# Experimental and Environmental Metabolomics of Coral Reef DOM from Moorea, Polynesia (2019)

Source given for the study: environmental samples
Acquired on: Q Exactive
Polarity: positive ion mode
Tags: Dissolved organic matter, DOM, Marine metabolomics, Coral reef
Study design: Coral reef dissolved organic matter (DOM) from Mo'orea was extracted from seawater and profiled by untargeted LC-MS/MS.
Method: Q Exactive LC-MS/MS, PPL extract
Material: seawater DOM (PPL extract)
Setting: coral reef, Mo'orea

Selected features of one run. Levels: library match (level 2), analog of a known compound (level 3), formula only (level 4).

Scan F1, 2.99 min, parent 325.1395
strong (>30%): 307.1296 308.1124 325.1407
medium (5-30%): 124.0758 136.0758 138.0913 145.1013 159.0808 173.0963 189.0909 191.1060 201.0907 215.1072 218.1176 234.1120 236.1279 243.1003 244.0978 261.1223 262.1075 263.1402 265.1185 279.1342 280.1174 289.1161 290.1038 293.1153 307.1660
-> The ion is C15H21N2O6+.
Peak assignments: 325.1407: C15H21N2O6+ precursor; 308.1124: C15H18NO6+ loss of NH3; 307.1296: C15H19N2O5+ loss of H2O; 280.1174: C14H18NO5+ loss of CH3NO; 279.1342: C14H19N2O4+ loss of CH2O2; 265.1185: C13H17N2O4+ loss of C2H4O2; 262.1075: C14H16NO4+ loss of CH5NO2; 244.0978: C14H14NO3+ loss of CH7NO3; 236.1279: C13H18NO3+ loss of C2H3NO3; 234.1120: C13H16NO3+ loss of C2H5NO3; 218.1176: C13H16NO2+ loss of C2H5NO4; 215.1072: C14H15O2+ loss of CH6N2O4; 201.0907: C13H13O2+ loss of C2H8N2O4; 191.1060: C12H15O2+ loss of C3H6N2O4; 189.0909: C12H13O2+ loss of C3H8N2O4; 173.0963: C12H13O+ loss of C3H8N2O5; 159.0808: C11H11O+ loss of C4H10N2O5; 145.1013: C11H13+ loss of C4H8N2O6; 138.0913: C8H12NO+ loss of C7H9NO5; 136.0758: C8H10NO+ loss of C7H11NO5; 124.0758: C7H10NO+

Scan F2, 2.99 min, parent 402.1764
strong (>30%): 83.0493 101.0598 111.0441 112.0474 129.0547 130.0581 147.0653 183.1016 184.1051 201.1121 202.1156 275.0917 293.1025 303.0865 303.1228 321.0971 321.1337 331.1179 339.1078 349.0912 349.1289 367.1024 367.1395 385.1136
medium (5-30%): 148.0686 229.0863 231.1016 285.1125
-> Likely formula C18H24O9 ([M+NH4]+, ion C18H28NO9+).
Peak assignments: 367.1395: C18H23O8+ loss of H2O + NH3; 349.1289: C18H21O7+ loss of 2 H2O + NH3; 339.1078: C16H19O8+ loss of C2H9NO; 331.1179: C18H19O6+ loss of H9NO3; 321.1337: C17H21O6+ loss of CH7NO3; 321.0971: C16H17O7+ loss of C2H11NO2; 303.1228: C17H19O5+ loss of CH9NO4; 303.0865: C16H15O6+ loss of C2H13NO3; 293.1025: C15H17O6+ loss of C3H11NO3; 285.1125: C17H17O4+ loss of CH11NO5; 275.0917: C15H15O5+ loss of C3H13NO4; 201.1121: C10H17O4+; 183.1016: C10H15O3+; 147.0653: C6H11O4+; 129.0547: C6H9O3+; 111.0441: C6H7O2+; 101.0598: C5H9O2+; 83.0493: C5H7O+

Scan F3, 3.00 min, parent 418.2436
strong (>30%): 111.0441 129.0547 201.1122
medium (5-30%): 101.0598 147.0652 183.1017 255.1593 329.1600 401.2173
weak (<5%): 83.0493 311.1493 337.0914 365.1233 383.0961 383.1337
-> Tentative: (AA-BD)2 cylic (C20H32O8, [M+NH4]+), O=C1CCCCC(=O)OCCCCOC(=O)CCCCC(=O)OCCCCO1, or a close isomer.
Peak assignments: 401.2173: C20H33O8+ loss of NH3; 255.1593: C14H23O4+ loss of C6H13NO4; 201.1122: C10H17O4+; 183.1017: C10H15O3+; 147.0652: C6H11O4+; 129.0547: C6H9O3+; 111.0441: C6H7O2+; 101.0598: C5H9O2+; 83.0493: C5H7O+
